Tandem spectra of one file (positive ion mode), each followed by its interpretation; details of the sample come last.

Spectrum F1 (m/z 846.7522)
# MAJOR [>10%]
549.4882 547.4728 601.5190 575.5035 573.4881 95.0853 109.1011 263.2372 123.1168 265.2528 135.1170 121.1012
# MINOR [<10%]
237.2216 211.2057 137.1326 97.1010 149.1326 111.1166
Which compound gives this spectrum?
[M+NH4]+ of TG 50:3, C53H96O6 (rule-based lipid annotation). Only the total of carbons and double bonds is known. Observed at 1630 s.
Peak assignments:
601.5190: C39H69O4+
575.5035: C37H67O4+
573.4881: C37H65O4+
549.4882: C35H65O4+
547.4728: C35H63O4+
265.2528: C18H33O+
263.2372: C18H31O+
237.2216: C16H29O+
211.2057: C14H27O+
149.1326: C11H17+
137.1326: C10H17+
135.1170: C10H15+
123.1168: C9H15+
121.1012: C9H13+
111.1166: C8H15+
109.1011: C8H13+
97.1010: C7H13+
95.0853: C7H11+

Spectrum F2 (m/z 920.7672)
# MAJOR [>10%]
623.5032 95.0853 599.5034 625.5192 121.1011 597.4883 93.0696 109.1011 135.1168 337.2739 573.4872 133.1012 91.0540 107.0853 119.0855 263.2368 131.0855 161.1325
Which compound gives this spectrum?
[M+NH4]+ of TG 56:8, C59H98O6 (rule-based lipid annotation). Observed at 1596 s.
Peak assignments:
625.5192: C41H69O4+
623.5032: C41H67O4+
599.5034: C39H67O4+
597.4883: C39H65O4+
573.4872: C37H65O4+
337.2739: C21H37O3+
263.2368: C18H31O+
161.1325: C12H17+
135.1168: C10H15+
133.1012: C10H13+
131.0855: C10H11+
121.1011: C9H13+
119.0855: C9H11+
109.1011: C8H13+
107.0853: C8H11+
95.0853: C7H11+
93.0696: C7H9+
91.0540: C7H7+

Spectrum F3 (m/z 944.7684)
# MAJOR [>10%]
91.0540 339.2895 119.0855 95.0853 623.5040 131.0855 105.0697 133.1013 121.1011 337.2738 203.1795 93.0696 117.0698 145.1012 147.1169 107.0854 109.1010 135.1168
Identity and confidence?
The ion is C61H102NO6+. Observed at 1599 s.
Peak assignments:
623.5040: C41H67O4+
339.2895: C21H39O3+
337.2738: C21H37O3+
203.1795: C15H23+
147.1169: C11H15+
145.1012: C11H13+
135.1168: C10H15+
133.1013: C10H13+
131.0855: C10H11+
121.1011: C9H13+
119.0855: C9H11+
117.0698: C9H9+
109.1010: C8H13+
107.0854: C8H11+
105.0697: C8H9+
95.0853: C7H11+
93.0696: C7H9+
91.0540: C7H7+

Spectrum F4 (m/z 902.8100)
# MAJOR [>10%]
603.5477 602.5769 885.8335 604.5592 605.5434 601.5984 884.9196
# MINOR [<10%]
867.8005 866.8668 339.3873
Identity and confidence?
Unknown. Observed at 1661 s.

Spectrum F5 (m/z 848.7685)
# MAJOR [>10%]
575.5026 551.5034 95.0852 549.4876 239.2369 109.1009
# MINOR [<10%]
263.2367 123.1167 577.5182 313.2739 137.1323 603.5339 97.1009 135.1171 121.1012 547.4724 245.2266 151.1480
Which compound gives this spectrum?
[M+NH4]+ of TG 50:2, C53H98O6 (rule-based lipid annotation). Observed at 1667 s.
Peak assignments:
603.5339: C39H71O4+
577.5182: C37H69O4+
575.5026: C37H67O4+
551.5034: C35H67O4+
549.4876: C35H65O4+
313.2739: C19H37O3+
263.2367: C18H31O+
239.2369: C16H31O+
137.1323: C10H17+
123.1167: C9H15+
109.1009: C8H13+
95.0852: C7H11+

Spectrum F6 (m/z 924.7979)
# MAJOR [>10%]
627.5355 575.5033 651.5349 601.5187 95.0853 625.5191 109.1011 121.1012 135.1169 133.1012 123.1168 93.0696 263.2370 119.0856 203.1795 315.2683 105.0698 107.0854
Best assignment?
Lipid: TG 56:6 (C59H102O6, [M+NH4]+). Observed at 1648 s.
Peak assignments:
651.5349: C43H71O4+
627.5355: C41H71O4+
625.5191: C41H69O4+
601.5187: C39H69O4+
575.5033: C37H67O4+
315.2683: C22H35O+
263.2370: C18H31O+
203.1795: C15H23+
135.1169: C10H15+
133.1012: C10H13+
123.1168: C9H15+
121.1012: C9H13+
119.0856: C9H11+
109.1011: C8H13+
107.0854: C8H11+
105.0698: C8H9+
95.0853: C7H11+
93.0696: C7H9+

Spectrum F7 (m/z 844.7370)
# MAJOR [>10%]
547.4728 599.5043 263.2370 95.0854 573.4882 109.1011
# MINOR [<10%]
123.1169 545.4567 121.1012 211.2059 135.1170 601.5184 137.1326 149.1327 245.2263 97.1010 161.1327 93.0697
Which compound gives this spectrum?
Lipid: TG 50:4 (C53H94O6, [M+NH4]+). Observed at 1603 s.
Peak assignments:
601.5184: C39H69O4+
599.5043: C39H67O4+
573.4882: C37H65O4+
547.4728: C35H63O4+
545.4567: C35H61O4+
263.2370: C18H31O+
245.2263: C18H29+
211.2059: C14H27O+
149.1327: C11H17+
137.1326: C10H17+
135.1170: C10H15+
123.1169: C9H15+
121.1012: C9H13+
109.1011: C8H13+
95.0854: C7H11+

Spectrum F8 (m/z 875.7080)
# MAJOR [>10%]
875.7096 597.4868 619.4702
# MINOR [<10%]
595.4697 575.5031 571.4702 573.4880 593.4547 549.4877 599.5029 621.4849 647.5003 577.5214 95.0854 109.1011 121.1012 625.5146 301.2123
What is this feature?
Ion C55H96NaO6+, likely [M+Na]+ of C55H96O6; structure open. Observed at 1624 s.
Peak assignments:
875.7096: C55H96NaO6+ precursor
647.5003: C41H68NaO4+
625.5146: C39H70NaO4+
621.4849: C39H66NaO4+
619.4702: C39H64NaO4+
599.5029: C39H67O4+
595.4697: C37H64NaO4+
575.5031: C37H67O4+
573.4880: C37H65O4+
549.4877: C35H65O4+
121.1012: C9H13+
109.1011: C8H13+
95.0854: C7H11+

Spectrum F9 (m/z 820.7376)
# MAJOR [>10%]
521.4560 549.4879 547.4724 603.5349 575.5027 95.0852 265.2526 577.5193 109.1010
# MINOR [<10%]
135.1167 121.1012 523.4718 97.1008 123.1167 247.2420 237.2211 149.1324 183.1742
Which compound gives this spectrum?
triacylglycerol; TG 48:2; C51H94O6; [M+NH4]+. Observed at 1629 s.
Peak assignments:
603.5349: C39H71O4+
577.5193: C37H69O4+
575.5027: C37H67O4+
549.4879: C35H65O4+
547.4724: C35H63O4+
523.4718: C33H63O4+
521.4560: C33H61O4+
265.2526: C18H33O+
247.2420: C18H31+
237.2211: C16H29O+
183.1742: C12H23O+
149.1324: C11H17+
135.1167: C10H15+
123.1167: C9H15+
121.1012: C9H13+
109.1010: C8H13+
97.1008: C7H13+
95.0852: C7H11+

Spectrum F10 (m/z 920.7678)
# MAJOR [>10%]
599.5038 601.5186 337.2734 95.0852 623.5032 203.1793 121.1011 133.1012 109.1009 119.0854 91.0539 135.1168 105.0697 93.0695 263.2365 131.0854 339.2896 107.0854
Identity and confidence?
[M+NH4]+ of TG 56:8, C59H98O6 (rule-based lipid annotation). Only the total of carbons and double bonds is known. Observed at 1605 s.
Peak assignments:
623.5032: C41H67O4+
601.5186: C39H69O4+
599.5038: C39H67O4+
339.2896: C21H39O3+
337.2734: C21H37O3+
263.2365: C18H31O+
203.1793: C15H23+
135.1168: C10H15+
133.1012: C10H13+
131.0854: C10H11+
121.1011: C9H13+
119.0854: C9H11+
109.1009: C8H13+
107.0854: C8H11+
105.0697: C8H9+
95.0852: C7H11+
93.0695: C7H9+
91.0539: C7H7+

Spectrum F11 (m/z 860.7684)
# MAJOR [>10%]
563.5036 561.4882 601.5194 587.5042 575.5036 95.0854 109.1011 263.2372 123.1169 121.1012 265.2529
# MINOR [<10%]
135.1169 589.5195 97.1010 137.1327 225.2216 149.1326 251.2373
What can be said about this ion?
Level 3: TG 51:3 | C54H98O6 | [M+NH4]+. Only the total of carbons and double bonds is known. Observed at 1646 s.
Peak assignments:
601.5194: C39H69O4+
589.5195: C38H69O4+
587.5042: C38H67O4+
575.5036: C37H67O4+
563.5036: C36H67O4+
561.4882: C36H65O4+
265.2529: C18H33O+
263.2372: C18H31O+
251.2373: C17H31O+
225.2216: C15H29O+
149.1326: C11H17+
137.1327: C10H17+
135.1169: C10H15+
123.1169: C9H15+
121.1012: C9H13+
109.1011: C8H13+
97.1010: C7H13+
95.0854: C7H11+

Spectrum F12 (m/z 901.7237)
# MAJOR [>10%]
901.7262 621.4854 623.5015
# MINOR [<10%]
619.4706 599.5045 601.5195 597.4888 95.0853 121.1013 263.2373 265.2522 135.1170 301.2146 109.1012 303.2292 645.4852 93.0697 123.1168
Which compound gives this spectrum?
Ion C57H98NaO6+, likely [M+Na]+ of C57H98O6; structure open. Likely class: Glycerolipids. Observed at 1619 s.
Peak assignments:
901.7262: C57H98NaO6+ precursor
645.4852: C41H66NaO4+
601.5195: C39H69O4+
599.5045: C39H67O4+
597.4888: C39H65O4+
303.2292: C18H32NaO2+
301.2146: C18H30NaO2+
265.2522: C18H33O+
263.2373: C18H31O+
135.1170: C10H15+
123.1168: C9H15+
121.1013: C9H13+
109.1012: C8H13+
95.0853: C7H11+
93.0697: C7H9+

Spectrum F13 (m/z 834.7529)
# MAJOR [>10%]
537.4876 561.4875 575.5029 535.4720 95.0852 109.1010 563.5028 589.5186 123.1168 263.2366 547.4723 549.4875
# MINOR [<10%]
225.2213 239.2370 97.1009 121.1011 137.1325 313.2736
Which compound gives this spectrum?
[M+NH4]+ of TG 49:2, C52H96O6 (rule-based lipid annotation). Observed at 1649 s.
Peak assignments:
589.5186: C38H69O4+
575.5029: C37H67O4+
563.5028: C36H67O4+
561.4875: C36H65O4+
549.4875: C35H65O4+
547.4723: C35H63O4+
537.4876: C34H65O4+
535.4720: C34H63O4+
313.2736: C19H37O3+
263.2366: C18H31O+
239.2370: C16H31O+
225.2213: C15H29O+
137.1325: C10H17+
123.1168: C9H15+
121.1011: C9H13+
109.1010: C8H13+
97.1009: C7H13+
95.0852: C7H11+

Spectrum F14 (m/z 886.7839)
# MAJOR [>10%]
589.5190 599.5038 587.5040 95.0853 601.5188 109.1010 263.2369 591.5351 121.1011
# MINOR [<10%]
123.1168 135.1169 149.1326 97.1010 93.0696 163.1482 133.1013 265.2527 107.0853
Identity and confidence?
[M+NH4]+ of TG 53:4, C56H100O6 (rule-based lipid annotation). Observed at 1655 s.
Peak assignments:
601.5188: C39H69O4+
599.5038: C39H67O4+
591.5351: C38H71O4+
589.5190: C38H69O4+
587.5040: C38H67O4+
265.2527: C18H33O+
263.2369: C18H31O+
163.1482: C12H19+
149.1326: C11H17+
135.1169: C10H15+
133.1013: C10H13+
123.1168: C9H15+
121.1011: C9H13+
109.1010: C8H13+
107.0853: C8H11+
97.1010: C7H13+
95.0853: C7H11+
93.0696: C7H9+

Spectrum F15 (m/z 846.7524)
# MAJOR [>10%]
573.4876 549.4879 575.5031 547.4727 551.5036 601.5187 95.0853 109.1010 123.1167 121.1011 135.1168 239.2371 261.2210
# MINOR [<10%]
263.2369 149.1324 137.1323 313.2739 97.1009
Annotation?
Lipid: TG 50:3 (C53H96O6, [M+NH4]+). Only the total of carbons and double bonds is known. Observed at 1640 s.
Peak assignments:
601.5187: C39H69O4+
575.5031: C37H67O4+
573.4876: C37H65O4+
551.5036: C35H67O4+
549.4879: C35H65O4+
547.4727: C35H63O4+
313.2739: C19H37O3+
263.2369: C18H31O+
261.2210: C18H29O+
239.2371: C16H31O+
149.1324: C11H17+
137.1323: C10H17+
135.1168: C10H15+
123.1167: C9H15+
121.1011: C9H13+
109.1010: C8H13+
97.1009: C7H13+
95.0853: C7H11+

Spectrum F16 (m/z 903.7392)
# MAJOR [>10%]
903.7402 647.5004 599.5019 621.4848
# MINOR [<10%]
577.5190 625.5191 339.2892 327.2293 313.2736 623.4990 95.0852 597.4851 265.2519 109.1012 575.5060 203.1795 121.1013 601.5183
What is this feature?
Ion C57H100NaO6+, likely [M+Na]+ of C57H100O6; structure open. Likely class: Glycerolipids. Observed at 1656 s.
Peak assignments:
903.7402: C57H100NaO6+ precursor
647.5004: C41H68NaO4+
625.5191: C41H69O4+
623.4990: C39H68NaO4+
621.4848: C39H66NaO4+
597.4851: C37H66NaO4+
577.5190: C37H69O4+
339.2892: C21H39O3+
327.2293: C20H32NaO2+
313.2736: C19H37O3+
265.2519: C18H33O+
203.1795: C15H23+
121.1013: C9H13+
109.1012: C8H13+
95.0852: C7H11+

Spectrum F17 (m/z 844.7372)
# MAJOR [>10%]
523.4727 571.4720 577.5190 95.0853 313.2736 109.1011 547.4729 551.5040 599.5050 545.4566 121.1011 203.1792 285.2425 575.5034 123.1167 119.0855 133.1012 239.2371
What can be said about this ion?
Level 3: TG 50:4 | C53H94O6 | [M+NH4]+. Observed at 1625 s.
Peak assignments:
599.5050: C39H67O4+
577.5190: C37H69O4+
575.5034: C37H67O4+
571.4720: C37H63O4+
551.5040: C35H67O4+
547.4729: C35H63O4+
545.4566: C35H61O4+
523.4727: C33H63O4+
313.2736: C19H37O3+
285.2425: C17H33O3+
239.2371: C16H31O+
203.1792: C15H23+
133.1012: C10H13+
123.1167: C9H15+
121.1011: C9H13+
119.0855: C9H11+
109.1011: C8H13+
95.0853: C7H11+

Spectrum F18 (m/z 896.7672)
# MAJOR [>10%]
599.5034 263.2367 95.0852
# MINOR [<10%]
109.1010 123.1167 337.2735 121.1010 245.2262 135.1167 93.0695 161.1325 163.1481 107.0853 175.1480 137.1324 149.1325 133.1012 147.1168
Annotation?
Lipid: TG 54:6 (C57H98O6, [M+NH4]+). Only the total of carbons and double bonds is known. Observed at 1609 s.
Peak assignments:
599.5034: C39H67O4+
337.2735: C21H37O3+
263.2367: C18H31O+
245.2262: C18H29+
161.1325: C12H17+
135.1167: C10H15+
123.1167: C9H15+
121.1010: C9H13+
109.1010: C8H13+
95.0852: C7H11+
93.0695: C7H9+

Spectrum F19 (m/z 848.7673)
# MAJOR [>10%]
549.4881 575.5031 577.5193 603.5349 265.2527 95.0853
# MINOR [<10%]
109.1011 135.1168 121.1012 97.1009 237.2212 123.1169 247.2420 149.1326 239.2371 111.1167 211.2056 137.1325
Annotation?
Lipid: TG 50:2 (C53H98O6, [M+NH4]+). Observed at 1657 s.
Peak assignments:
603.5349: C39H71O4+
577.5193: C37H69O4+
575.5031: C37H67O4+
549.4881: C35H65O4+
265.2527: C18H33O+
247.2420: C18H31+
237.2212: C16H29O+
149.1326: C11H17+
135.1168: C10H15+
123.1169: C9H15+
121.1012: C9H13+
109.1011: C8H13+
97.1009: C7H13+
95.0853: C7H11+

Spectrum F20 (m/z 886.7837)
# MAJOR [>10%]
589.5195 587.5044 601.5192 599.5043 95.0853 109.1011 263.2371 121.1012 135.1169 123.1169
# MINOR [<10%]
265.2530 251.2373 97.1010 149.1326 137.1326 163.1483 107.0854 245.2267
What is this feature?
Lipid: TG 53:4 (C56H100O6, [M+NH4]+). Observed at 1647 s.
Peak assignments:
601.5192: C39H69O4+
599.5043: C39H67O4+
589.5195: C38H69O4+
587.5044: C38H67O4+
265.2530: C18H33O+
263.2371: C18H31O+
251.2373: C17H31O+
245.2267: C18H29+
163.1483: C12H19+
149.1326: C11H17+
137.1326: C10H17+
135.1169: C10H15+
123.1169: C9H15+
121.1012: C9H13+
109.1011: C8H13+
107.0854: C8H11+
97.1010: C7H13+
95.0853: C7H11+

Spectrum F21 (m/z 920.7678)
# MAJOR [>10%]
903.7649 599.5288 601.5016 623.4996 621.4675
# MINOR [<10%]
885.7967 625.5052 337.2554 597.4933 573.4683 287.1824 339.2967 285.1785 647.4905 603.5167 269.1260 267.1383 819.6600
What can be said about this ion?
The ion is C59H102NO6+. Likely class: Glycerolipids. Observed at 1605 s.
Peak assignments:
903.7649: C59H101NO5+•
599.5288: C39H69NO3+•

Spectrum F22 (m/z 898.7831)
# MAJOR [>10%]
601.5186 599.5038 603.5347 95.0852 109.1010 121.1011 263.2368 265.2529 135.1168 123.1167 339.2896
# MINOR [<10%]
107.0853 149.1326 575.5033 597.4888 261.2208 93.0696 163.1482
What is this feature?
Lipid: TG 54:5 (C57H100O6, [M+NH4]+). Only the total of carbons and double bonds is known. Observed at 1644 s.
Peak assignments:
603.5347: C39H71O4+
601.5186: C39H69O4+
599.5038: C39H67O4+
597.4888: C39H65O4+
575.5033: C37H67O4+
339.2896: C21H39O3+
265.2529: C18H33O+
263.2368: C18H31O+
261.2208: C18H29O+
163.1482: C12H19+
149.1326: C11H17+
135.1168: C10H15+
123.1167: C9H15+
121.1011: C9H13+
109.1010: C8H13+
107.0853: C8H11+
95.0852: C7H11+
93.0696: C7H9+

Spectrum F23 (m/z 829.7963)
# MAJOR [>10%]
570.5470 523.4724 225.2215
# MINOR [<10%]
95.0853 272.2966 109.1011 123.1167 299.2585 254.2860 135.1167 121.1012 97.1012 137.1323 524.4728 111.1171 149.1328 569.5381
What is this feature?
Unassigned. Observed at 1665 s.

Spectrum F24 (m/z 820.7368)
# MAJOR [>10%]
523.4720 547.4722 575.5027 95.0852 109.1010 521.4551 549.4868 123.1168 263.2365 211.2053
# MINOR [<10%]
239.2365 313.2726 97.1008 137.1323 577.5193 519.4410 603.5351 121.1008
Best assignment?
Level 3: TG 48:2 | C51H94O6 | [M+NH4]+. Observed at 1639 s.
Peak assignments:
603.5351: C39H71O4+
577.5193: C37H69O4+
575.5027: C37H67O4+
549.4868: C35H65O4+
547.4722: C35H63O4+
523.4720: C33H63O4+
521.4551: C33H61O4+
519.4410: C33H59O4+
313.2726: C19H37O3+
263.2365: C18H31O+
239.2365: C16H31O+
211.2053: C14H27O+
137.1323: C10H17+
123.1168: C9H15+
121.1008: C9H13+
109.1010: C8H13+
97.1008: C7H13+
95.0852: C7H11+

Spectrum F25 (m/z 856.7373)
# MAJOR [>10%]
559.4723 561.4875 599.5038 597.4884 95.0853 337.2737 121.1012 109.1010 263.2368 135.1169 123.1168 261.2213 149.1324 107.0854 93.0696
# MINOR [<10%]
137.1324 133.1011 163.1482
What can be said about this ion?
Lipid: TG 51:5 (C54H94O6, [M+NH4]+). Observed at 1597 s.
Peak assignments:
599.5038: C39H67O4+
597.4884: C39H65O4+
561.4875: C36H65O4+
559.4723: C36H63O4+
337.2737: C21H37O3+
263.2368: C18H31O+
261.2213: C18H29O+
163.1482: C12H19+
149.1324: C11H17+
137.1324: C10H17+
135.1169: C10H15+
133.1011: C10H13+
123.1168: C9H15+
121.1012: C9H13+
109.1010: C8H13+
107.0854: C8H11+
95.0853: C7H11+
93.0696: C7H9+

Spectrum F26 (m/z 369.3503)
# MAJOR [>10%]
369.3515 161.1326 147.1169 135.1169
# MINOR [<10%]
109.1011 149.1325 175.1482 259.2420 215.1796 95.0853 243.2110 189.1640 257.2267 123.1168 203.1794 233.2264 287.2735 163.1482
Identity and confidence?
The ion is C27H45+. Likely class: Steroids and steroid derivatives. Observed at 1659 s.
Peak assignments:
369.3515: C27H45+ precursor
287.2735: C21H35+ loss of C6H10
259.2420: C19H31+ loss of C8H14
257.2267: C19H29+ loss of C8H16
243.2110: C18H27+ loss of C9H18
233.2264: C17H29+ loss of C10H16
215.1796: C16H23+ loss of C11H22
203.1794: C15H23+ loss of C12H22
189.1640: C14H21+ loss of C13H24
175.1482: C13H19+ loss of C14H26
163.1482: C12H19+
161.1326: C12H17+
149.1325: C11H17+
147.1169: C11H15+
135.1169: C10H15+
123.1168: C9H15+
109.1011: C8H13+
95.0853: C7H11+

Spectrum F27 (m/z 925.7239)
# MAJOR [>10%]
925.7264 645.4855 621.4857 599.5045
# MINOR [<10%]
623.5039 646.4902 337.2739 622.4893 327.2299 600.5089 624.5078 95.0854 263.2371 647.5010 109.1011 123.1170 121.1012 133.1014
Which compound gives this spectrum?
Ion C59H98NaO6+, likely [M+Na]+ of C59H98O6; structure open. Likely class: Glycerolipids. Observed at 1602 s.
Peak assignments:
925.7264: C59H98NaO6+ precursor
623.5039: C41H67O4+
599.5045: C39H67O4+
337.2739: C21H37O3+
327.2299: C20H32NaO2+
263.2371: C18H31O+
133.1014: C10H13+
123.1170: C9H15+
121.1012: C9H13+
109.1011: C8H13+
95.0854: C7H11+

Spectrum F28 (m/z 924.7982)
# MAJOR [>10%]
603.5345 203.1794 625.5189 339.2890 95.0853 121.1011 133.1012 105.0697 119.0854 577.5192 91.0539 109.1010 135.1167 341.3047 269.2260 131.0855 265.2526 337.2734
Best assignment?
Lipid: TG 56:6 (C59H102O6, [M+NH4]+). Observed at 1657 s.
Peak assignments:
625.5189: C41H69O4+
603.5345: C39H71O4+
577.5192: C37H69O4+
341.3047: C21H41O3+
339.2890: C21H39O3+
337.2734: C21H37O3+
269.2260: C20H29+
265.2526: C18H33O+
203.1794: C15H23+
135.1167: C10H15+
133.1012: C10H13+
131.0855: C10H11+
121.1011: C9H13+
119.0854: C9H11+
109.1010: C8H13+
105.0697: C8H9+
95.0853: C7H11+
91.0539: C7H7+

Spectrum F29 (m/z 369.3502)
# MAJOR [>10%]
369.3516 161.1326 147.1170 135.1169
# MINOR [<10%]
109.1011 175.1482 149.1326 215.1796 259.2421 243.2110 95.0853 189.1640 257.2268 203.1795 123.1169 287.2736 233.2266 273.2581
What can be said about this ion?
The ion is C27H45+. Likely class: Steroids and steroid derivatives. Observed at 1669 s.
Peak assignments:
369.3516: C27H45+ precursor
287.2736: C21H35+ loss of C6H10
273.2581: C20H33+ loss of C7H12
259.2421: C19H31+ loss of C8H14
257.2268: C19H29+ loss of C8H16
243.2110: C18H27+ loss of C9H18
233.2266: C17H29+ loss of C10H16
215.1796: C16H23+ loss of C11H22
203.1795: C15H23+ loss of C12H22
189.1640: C14H21+ loss of C13H24
175.1482: C13H19+ loss of C14H26
161.1326: C12H17+
149.1326: C11H17+
147.1170: C11H15+
135.1169: C10H15+
123.1169: C9H15+
109.1011: C8H13+
95.0853: C7H11+

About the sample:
Species: Homo sapiens
MS platform: LTQ Velos ETD
Method: LC-MS/MS lipidomics, positive mode
Clinical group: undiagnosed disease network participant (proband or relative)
Material: blood plasma
Title: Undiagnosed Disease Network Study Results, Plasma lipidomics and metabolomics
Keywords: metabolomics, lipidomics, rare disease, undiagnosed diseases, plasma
